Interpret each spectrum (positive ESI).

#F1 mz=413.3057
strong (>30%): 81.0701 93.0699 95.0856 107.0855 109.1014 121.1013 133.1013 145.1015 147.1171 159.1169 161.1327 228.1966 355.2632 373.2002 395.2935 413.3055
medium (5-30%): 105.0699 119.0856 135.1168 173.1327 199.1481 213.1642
The ion is C27H41O3+. Class: Steroids and steroid derivatives. Estimated probability 1.00. Observed at 4.1 min.
Peak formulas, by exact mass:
81.0701 C6H9+
93.0699 C7H9+
95.0856 C7H11+
105.0699 C8H9+
107.0855 C8H11+
109.1014 C8H13+
119.0856 C9H11+
121.1013 C9H13+
133.1013 C10H13+
135.1168 C10H15+
145.1015 C11H13+
147.1171 C11H15+
159.1169 C12H15+
161.1327 C12H17+
173.1327 C13H17+
199.1481 C15H19+
213.1642 C16H21+
355.2632 C24H35O2+ loss of C3H6O
395.2935 C27H39O2+ loss of H2O
413.3055 C27H41O3+ (precursor)

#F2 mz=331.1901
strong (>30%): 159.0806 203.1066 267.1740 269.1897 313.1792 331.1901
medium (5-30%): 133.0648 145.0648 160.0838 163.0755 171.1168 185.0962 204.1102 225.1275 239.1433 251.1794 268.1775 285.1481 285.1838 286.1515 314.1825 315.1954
The ion is C20H27O4+. Estimated probability 1.00. Observed at 4.0 min.
Peak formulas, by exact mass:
133.0648 C9H9O+
145.0648 C10H9O+
159.0806 C11H11O+
163.0755 C10H11O2+
171.1168 C13H15+
185.0962 C13H13O+
203.1066 C13H15O2+
225.1275 C16H17O+
239.1433 C17H19O+ loss of C3H8O3
251.1794 C19H23+ loss of CH4O4
267.1740 C19H23O+ loss of CH2O2 + H2O
269.1897 C19H25O+ loss of CH2O3
285.1481 C18H21O3+ loss of C2H6O
285.1838 C19H25O2+ loss of CH2O2
313.1792 C20H25O3+ loss of H2O
331.1901 C20H27O4+ (precursor)

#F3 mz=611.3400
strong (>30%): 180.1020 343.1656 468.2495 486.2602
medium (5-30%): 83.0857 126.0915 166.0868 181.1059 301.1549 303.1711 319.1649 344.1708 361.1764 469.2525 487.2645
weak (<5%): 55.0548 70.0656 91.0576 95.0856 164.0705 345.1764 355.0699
Likely formula C33H46N4O7 ([M+H]+, ion C33H47N4O7+). Class: Tetrapyrroles and derivatives. Estimated probability 0.96. Observed at 4.1 min.
Peak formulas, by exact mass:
55.0548 C4H7+
83.0857 C6H11+
126.0915 C7H12NO+
164.0705 C9H10NO2+
166.0868 C9H12NO2+
180.1020 C10H14NO2+
301.1549 C17H21N2O3+
303.1711 C17H23N2O3+
319.1649 C17H23N2O4+
343.1656 C19H23N2O4+
361.1764 C19H25N2O5+
468.2495 C26H34N3O5+
486.2602 C26H36N3O6+

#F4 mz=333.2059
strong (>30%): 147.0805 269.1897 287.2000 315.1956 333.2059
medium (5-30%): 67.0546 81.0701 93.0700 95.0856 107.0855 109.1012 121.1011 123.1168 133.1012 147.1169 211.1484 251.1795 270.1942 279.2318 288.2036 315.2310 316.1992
The ion is C20H29O4+. Estimated probability 1.00. Observed at 4.1 min.
Peak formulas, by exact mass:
67.0546 C5H7+
81.0701 C6H9+
93.0700 C7H9+
95.0856 C7H11+
107.0855 C8H11+
109.1012 C8H13+
121.1011 C9H13+
123.1168 C9H15+
133.1012 C10H13+
147.0805 C10H11O+
147.1169 C11H15+
211.1484 C16H19+
251.1795 C19H23+ loss of CH6O4
269.1897 C19H25O+ loss of CH2O2 + H2O
287.2000 C19H27O2+ loss of CH2O2
315.1956 C20H27O3+ loss of H2O
333.2059 C20H29O4+ (precursor)

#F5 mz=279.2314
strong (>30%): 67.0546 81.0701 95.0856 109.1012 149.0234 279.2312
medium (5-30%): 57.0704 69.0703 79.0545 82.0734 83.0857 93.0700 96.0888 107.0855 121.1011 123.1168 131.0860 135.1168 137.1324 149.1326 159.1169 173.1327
The ion is C18H31O2+. Class: Fatty Acyls. Estimated probability 1.00. Observed at 4.2 min.
Peak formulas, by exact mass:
57.0704 C4H9+
67.0546 C5H7+
69.0703 C5H9+
79.0545 C6H7+
81.0701 C6H9+
83.0857 C6H11+
93.0700 C7H9+
95.0856 C7H11+
107.0855 C8H11+
109.1012 C8H13+
121.1011 C9H13+
123.1168 C9H15+
131.0860 C10H11+
135.1168 C10H15+
137.1324 C10H17+
149.1326 C11H17+
279.2312 C18H31O2+ (precursor)

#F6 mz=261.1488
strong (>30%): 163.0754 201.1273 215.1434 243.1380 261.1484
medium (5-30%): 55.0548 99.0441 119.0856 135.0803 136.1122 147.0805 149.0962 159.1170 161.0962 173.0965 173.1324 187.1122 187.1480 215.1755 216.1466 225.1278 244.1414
The ion is C16H21O3+. Estimated probability 0.99. Observed at 3.9 min.
Peak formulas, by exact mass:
55.0548 C4H7+
99.0441 C5H7O2+
119.0856 C9H11+
135.0803 C9H11O+
147.0805 C10H11O+
149.0962 C10H13O+
159.1170 C12H15+
161.0962 C11H13O+
163.0754 C10H11O2+ loss of C6H10O
173.0965 C12H13O+ loss of C4H8O2
173.1324 C13H17+ loss of C3H4O3
187.1122 C13H15O+ loss of C3H6O2
187.1480 C14H19+ loss of C2H2O3
201.1273 C14H17O+ loss of C2H4O2
215.1434 C15H19O+ loss of CH2O2
225.1278 C16H17O+ loss of 2 H2O
243.1380 C16H19O2+ loss of H2O
261.1484 C16H21O3+ (precursor)

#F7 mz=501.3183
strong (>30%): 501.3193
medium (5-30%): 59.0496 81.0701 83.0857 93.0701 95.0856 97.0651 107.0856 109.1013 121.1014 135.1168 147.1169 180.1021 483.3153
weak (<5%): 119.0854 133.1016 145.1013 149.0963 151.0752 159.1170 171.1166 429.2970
The ion is C30H45O6+. Estimated probability 0.99. Observed at 4.1 min.
Peak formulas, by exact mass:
59.0496 C3H7O+
81.0701 C6H9+
83.0857 C6H11+
93.0701 C7H9+
95.0856 C7H11+
97.0651 C6H9O+
107.0856 C8H11+
109.1013 C8H13+
119.0854 C9H11+
121.1014 C9H13+
133.1016 C10H13+
135.1168 C10H15+
145.1013 C11H13+
147.1169 C11H15+
149.0963 C10H13O+
151.0752 C9H11O2+
159.1170 C12H15+
171.1166 C13H15+
501.3193 C30H45O6+ (precursor)

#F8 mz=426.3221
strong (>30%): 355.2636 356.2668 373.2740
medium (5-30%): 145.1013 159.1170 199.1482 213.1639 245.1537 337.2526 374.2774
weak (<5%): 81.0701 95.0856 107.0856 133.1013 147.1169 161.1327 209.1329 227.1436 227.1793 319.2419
cholic acid, C24H40O5, [M+NH4]+, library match (level 2). SMILES CC(CCC(=O)O)C1CCC2C3C(O)CC4CC(O)CCC4(C)C3CC(O)C12C Regioisomers cannot be ruled out by MS2. Observed at 4.3 min.
Peak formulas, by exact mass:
81.0701 C6H9+
95.0856 C7H11+
107.0856 C8H11+
133.1013 C10H13+
145.1013 C11H13+
147.1169 C11H15+
159.1170 C12H15+
161.1327 C12H17+
199.1482 C15H19+
209.1329 C16H17+
213.1639 C16H21+
227.1436 C16H19O+
227.1793 C17H23+
337.2526 C24H33O+ loss of H11NO4
355.2636 C24H35O2+ loss of H9NO3
373.2740 C24H37O3+ loss of 2 H2O + NH3

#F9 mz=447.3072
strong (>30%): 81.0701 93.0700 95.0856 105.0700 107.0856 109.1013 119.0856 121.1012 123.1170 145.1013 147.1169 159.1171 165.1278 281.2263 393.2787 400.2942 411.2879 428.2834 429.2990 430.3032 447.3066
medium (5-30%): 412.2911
The ion is C27H43O5+. Class: Steroids and steroid derivatives. Estimated probability 1.00. Observed at 4.3 min.
Peak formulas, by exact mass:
81.0701 C6H9+
93.0700 C7H9+
95.0856 C7H11+
105.0700 C8H9+
107.0856 C8H11+
109.1013 C8H13+
119.0856 C9H11+
121.1012 C9H13+
123.1170 C9H15+
145.1013 C11H13+
147.1169 C11H15+
159.1171 C12H15+
165.1278 C11H17O+
281.2263 C21H29+
393.2787 C27H37O2+ loss of 3 H2O
411.2879 C27H39O3+ loss of 2 H2O
429.2990 C27H41O4+ loss of H2O
447.3066 C27H43O5+ (precursor)

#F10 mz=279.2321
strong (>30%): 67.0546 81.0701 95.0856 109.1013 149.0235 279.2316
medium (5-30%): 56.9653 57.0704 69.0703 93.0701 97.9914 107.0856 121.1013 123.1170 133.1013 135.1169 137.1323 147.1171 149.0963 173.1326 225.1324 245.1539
The ion is C18H31O2+. Class: Fatty Acyls. Estimated probability 1.00. Observed at 4.4 min.
Peak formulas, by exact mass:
57.0704 C4H9+
67.0546 C5H7+
69.0703 C5H9+
81.0701 C6H9+
93.0701 C7H9+
95.0856 C7H11+
107.0856 C8H11+
109.1013 C8H13+
121.1013 C9H13+
123.1170 C9H15+
133.1013 C10H13+
135.1169 C10H15+
137.1323 C10H17+
147.1171 C11H15+
149.0963 C10H13O+
279.2316 C18H31O2+ (precursor)

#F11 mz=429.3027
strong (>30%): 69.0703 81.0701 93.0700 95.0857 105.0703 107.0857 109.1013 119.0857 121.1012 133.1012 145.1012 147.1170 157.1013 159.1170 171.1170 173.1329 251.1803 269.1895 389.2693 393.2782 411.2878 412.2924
The ion is C27H41O4+. Class: Steroids and steroid derivatives. Estimated probability 1.00. Observed at 4.2 min.
Peak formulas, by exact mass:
69.0703 C5H9+
81.0701 C6H9+
93.0700 C7H9+
95.0857 C7H11+
105.0703 C8H9+
107.0857 C8H11+
109.1013 C8H13+
119.0857 C9H11+
121.1012 C9H13+
133.1012 C10H13+
145.1012 C11H13+
147.1170 C11H15+
157.1013 C12H13+
159.1170 C12H15+
171.1170 C13H15+
173.1329 C13H17+
251.1803 C19H23+
269.1895 C19H25O+
389.2693 C24H37O4+ loss of C3H4
393.2782 C27H37O2+ loss of 2 H2O
411.2878 C27H39O3+ loss of H2O

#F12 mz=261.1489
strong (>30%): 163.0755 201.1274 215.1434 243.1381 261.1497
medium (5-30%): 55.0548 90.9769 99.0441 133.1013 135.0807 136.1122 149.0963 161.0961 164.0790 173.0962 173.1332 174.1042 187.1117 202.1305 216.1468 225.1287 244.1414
The ion is C16H21O3+. Estimated probability 0.99. Observed at 4.2 min.
Peak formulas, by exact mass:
55.0548 C4H7+
99.0441 C5H7O2+
133.1013 C10H13+
135.0807 C9H11O+
149.0963 C10H13O+
161.0961 C11H13O+
163.0755 C10H11O2+ loss of C6H10O
173.0962 C12H13O+ loss of C4H8O2
173.1332 C13H17+ loss of C3H4O3
187.1117 C13H15O+ loss of C3H6O2
201.1274 C14H17O+ loss of C2H4O2
215.1434 C15H19O+ loss of CH2O2
225.1287 C16H17O+ loss of 2 H2O
243.1381 C16H19O2+ loss of H2O
261.1497 C16H21O3+ (precursor)

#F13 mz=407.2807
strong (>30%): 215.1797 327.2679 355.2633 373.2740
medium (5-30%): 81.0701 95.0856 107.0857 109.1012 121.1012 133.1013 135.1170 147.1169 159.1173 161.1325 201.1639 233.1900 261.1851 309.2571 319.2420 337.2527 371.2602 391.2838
Level 3: related to the [M+H]+ ion of methyl (3alpha)-3-hydroxy-12-oxocholan-24-oate, COC(=O)CCC(C)C1CCC2C3CCC4CC(O)CCC4(C)C3CC(=O)C12C, with +O -CH2 (+1.9793 Da). Ion C24H39O5+, neutral C24H38O5. The formula is firmer than the structure. Observed at 4.4 min.
Peak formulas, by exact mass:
81.0701 C6H9+
95.0856 C7H11+
107.0857 C8H11+
109.1012 C8H13+
121.1012 C9H13+
133.1013 C10H13+
135.1170 C10H15+
147.1169 C11H15+
159.1173 C12H15+
161.1325 C12H17+
201.1639 C15H21+
215.1797 C16H23+
309.2571 C23H33+ loss of CH6O5
327.2679 C23H35O+ loss of CH4O4
371.2602 C24H35O3+ loss of 2 H2O

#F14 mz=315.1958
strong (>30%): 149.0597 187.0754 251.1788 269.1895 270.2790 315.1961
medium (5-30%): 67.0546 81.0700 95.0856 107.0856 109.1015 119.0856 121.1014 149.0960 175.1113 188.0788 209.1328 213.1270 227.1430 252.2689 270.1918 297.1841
The ion is C20H27O3+. Estimated probability 0.99. Observed at 4.1 min.
Peak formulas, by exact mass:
67.0546 C5H7+
81.0700 C6H9+
95.0856 C7H11+
107.0856 C8H11+
109.1015 C8H13+
119.0856 C9H11+
121.1014 C9H13+
149.0597 C9H9O2+
149.0960 C10H13O+
175.1113 C12H15O+
187.0754 C12H11O2+
209.1328 C16H17+
213.1270 C15H17O+
227.1430 C16H19O+ loss of C4H8O2
251.1788 C19H23+ loss of CH2O2 + H2O
269.1895 C19H25O+ loss of CH2O2
297.1841 C20H25O2+ loss of H2O
315.1961 C20H27O3+ (precursor)

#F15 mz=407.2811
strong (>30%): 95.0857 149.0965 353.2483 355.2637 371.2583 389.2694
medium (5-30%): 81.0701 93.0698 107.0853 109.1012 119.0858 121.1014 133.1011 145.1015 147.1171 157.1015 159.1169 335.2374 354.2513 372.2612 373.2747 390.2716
Level 3: C24H38O5 | [M+H]+ | CC(CCC(=O)O)C1CCC2C3C(=O)C(O)C4CC(O)CCC4(C)C3CCC12C or isomer Ambiguous: 3-alpha-7-beta-12-keto (CC(CCC(=O)O)C1CCC2C3C(O)CC4CC(O)CCC4(C)C3CC(=O)C12C) fits too. Observed at 4.1 min.
Peak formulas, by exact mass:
81.0701 C6H9+
93.0698 C7H9+
95.0857 C7H11+
107.0853 C8H11+
109.1012 C8H13+
119.0858 C9H11+
121.1014 C9H13+
133.1011 C10H13+
145.1015 C11H13+
147.1171 C11H15+
157.1015 C12H13+
159.1169 C12H15+
335.2374 C24H31O+ loss of H8O4
353.2483 C24H33O2+ loss of 3 H2O
371.2583 C24H35O3+ loss of 2 H2O
389.2694 C24H37O4+ loss of H2O

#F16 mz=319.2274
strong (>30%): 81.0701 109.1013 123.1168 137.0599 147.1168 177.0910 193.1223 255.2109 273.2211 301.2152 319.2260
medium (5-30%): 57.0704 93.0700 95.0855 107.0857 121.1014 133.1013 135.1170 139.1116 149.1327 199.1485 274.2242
Likely formula C20H30O3 ([M+H]+, ion C20H31O3+). Class: Prenol lipids. Estimated probability 0.77. Observed at 4.1 min.
Candidates, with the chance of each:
Isosteviol, CC12CCC3C(CCC4C(C)(C(=O)O)CCCC34C)(CC1=O)C2 as [M+H]+ (12%)
Steviol, C=C1CC23CCC4C(C)(C(=O)O)CCCC4(C)C2CCC1(O)C3 as [M+H]+ (9%)
C=C1CCC2C(C)(C(=O)O)CCCC2(C)C1CCC(=CCO)CO as [M+H-H2O]+ (7%)
CC(C)C1=CC2(O)CCC3C(C)(C)CCCC34C(=O)OC24CC1 as [M+H]+ (5%)
not listed (67%)
Peak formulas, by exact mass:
57.0704 C4H9+
81.0701 C6H9+
93.0700 C7H9+
95.0855 C7H11+
107.0857 C8H11+
109.1013 C8H13+
121.1014 C9H13+
123.1168 C9H15+
133.1013 C10H13+
135.1170 C10H15+
137.0599 C8H9O2+
139.1116 C9H15O+
147.1168 C11H15+
149.1327 C11H17+
177.0910 C11H13O2+
193.1223 C12H17O2+
199.1485 C15H19+
255.2109 C19H27+ loss of CH2O2 + H2O
273.2211 C19H29O+ loss of CH2O2
301.2152 C20H29O2+ loss of H2O
319.2260 C20H31O3+ (precursor)

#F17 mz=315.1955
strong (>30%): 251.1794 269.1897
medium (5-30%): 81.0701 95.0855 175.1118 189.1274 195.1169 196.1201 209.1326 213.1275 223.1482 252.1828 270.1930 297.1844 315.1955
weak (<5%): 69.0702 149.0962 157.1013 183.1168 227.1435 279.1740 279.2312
The ion is C20H27O3+. Estimated probability 1.00. Observed at 4.0 min.
Peak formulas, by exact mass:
81.0701 C6H9+
95.0855 C7H11+
149.0962 C10H13O+
175.1118 C12H15O+
183.1168 C14H15+
189.1274 C13H17O+
195.1169 C15H15+
209.1326 C16H17+
213.1275 C15H17O+
223.1482 C17H19+ loss of C3H8O3
251.1794 C19H23+ loss of CH2O2 + H2O
269.1897 C19H25O+ loss of CH2O2
297.1844 C20H25O2+ loss of H2O
315.1955 C20H27O3+ (precursor)

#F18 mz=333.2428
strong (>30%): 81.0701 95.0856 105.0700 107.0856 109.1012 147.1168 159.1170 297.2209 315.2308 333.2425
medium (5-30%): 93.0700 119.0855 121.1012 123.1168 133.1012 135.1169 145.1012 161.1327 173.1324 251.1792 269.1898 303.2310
Likely formula C21H32O3 ([M+H]+, ion C21H33O3+). Estimated probability 0.83. Observed at 3.9 min.
Candidates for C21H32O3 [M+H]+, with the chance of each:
Alfaxalone, CC(=O)C1CCC2C3CCC4CC(O)CCC4(C)C3C(=O)CC12C (24%)
CC(=O)C1CCC2C3CCC4CCC(O)CC4(C)C3C(=O)CC12C (6%)
CC(=O)C1CCC2C3CCC4CCCC(O)C4(C)C3C(=O)CC12C (5%)
CC(=O)C1CCC2C3CCC4CC(O)C(=O)CC4(C)C3CCC12C (5%)
CC(=O)C1CCC2(C)C(CCC3C4CCC(=O)OC4(C)CCC32)C1 (in silico) (3%)
not listed (57%)
Peak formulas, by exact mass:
81.0701 C6H9+
93.0700 C7H9+
95.0856 C7H11+
105.0700 C8H9+
107.0856 C8H11+
109.1012 C8H13+
119.0855 C9H11+
121.1012 C9H13+
123.1168 C9H15+
133.1012 C10H13+
135.1169 C10H15+
145.1012 C11H13+
147.1168 C11H15+
159.1170 C12H15+
161.1327 C12H17+
173.1324 C13H17+
251.1792 C19H23+ loss of C2H10O3
269.1898 C19H25O+ loss of C2H8O2
297.2209 C21H29O+ loss of 2 H2O
303.2310 C20H31O2+ loss of CH2O
315.2308 C21H31O2+ loss of H2O
333.2425 C21H33O3+ (precursor)

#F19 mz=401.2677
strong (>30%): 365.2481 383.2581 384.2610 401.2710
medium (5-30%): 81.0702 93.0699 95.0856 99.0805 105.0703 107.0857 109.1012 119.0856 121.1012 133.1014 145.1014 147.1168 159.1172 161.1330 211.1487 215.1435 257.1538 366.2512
The ion is C25H37O4+. Estimated probability 0.99. Observed at 4.4 min.
Peak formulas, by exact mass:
81.0702 C6H9+
93.0699 C7H9+
95.0856 C7H11+
99.0805 C6H11O+
105.0703 C8H9+
107.0857 C8H11+
109.1012 C8H13+
119.0856 C9H11+
121.1012 C9H13+
133.1014 C10H13+
145.1014 C11H13+
147.1168 C11H15+
159.1172 C12H15+
161.1330 C12H17+
211.1487 C16H19+
215.1435 C15H19O+
257.1538 C17H21O2+
365.2481 C25H33O2+ loss of 2 H2O
383.2581 C25H35O3+ loss of H2O
401.2710 C25H37O4+ (precursor)

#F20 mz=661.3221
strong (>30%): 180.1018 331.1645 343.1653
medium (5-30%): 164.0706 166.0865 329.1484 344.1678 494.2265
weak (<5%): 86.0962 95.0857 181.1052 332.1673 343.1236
The ion is C36H45N4O8+. Class: Tetrapyrroles and derivatives. Estimated probability 0.99. Observed at 4.1 min.
Peak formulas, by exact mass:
95.0857 C7H11+
164.0706 C9H10NO2+
166.0865 C9H12NO2+
180.1018 C10H14NO2+
329.1484 C18H21N2O4+
331.1645 C18H23N2O4+
343.1653 C19H23N2O4+
494.2265 C27H32N3O6+

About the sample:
Source: Rattus norvegicus
Mass spectrometer: Q Exactive
Material: feces
Study: ONR RatStudy
Keywords: Sleep Deprivation
Repository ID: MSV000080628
